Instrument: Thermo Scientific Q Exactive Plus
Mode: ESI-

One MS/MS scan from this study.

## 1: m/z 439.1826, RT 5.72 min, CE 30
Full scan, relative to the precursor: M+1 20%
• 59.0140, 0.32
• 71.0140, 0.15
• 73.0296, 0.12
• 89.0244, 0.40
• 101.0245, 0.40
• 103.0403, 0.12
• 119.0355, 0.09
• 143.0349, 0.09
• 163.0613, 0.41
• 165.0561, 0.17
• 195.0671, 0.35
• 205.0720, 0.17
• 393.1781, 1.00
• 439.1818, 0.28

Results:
1 (439.1826): The ion is C18H31O12-.
Peak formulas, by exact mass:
- m/z 439.1818 C18H31O12- precursor
- m/z 393.1781 C17H29O10- (CH2O2 lost)
- m/z 205.0720 C8H13O6-
- m/z 195.0671 C10H11O4-
- m/z 165.0561 C9H9O3-
- m/z 163.0613 C6H11O5-
- m/z 143.0349 C6H7O4-
- m/z 119.0355 C4H7O4-
- m/z 103.0403 C4H7O3-
- m/z 101.0245 C4H5O3-
- m/z 89.0244 C3H5O3-
- m/z 73.0296 C3H5O2-
- m/z 71.0140 C3H3O2-
- m/z 59.0140 C2H3O2-
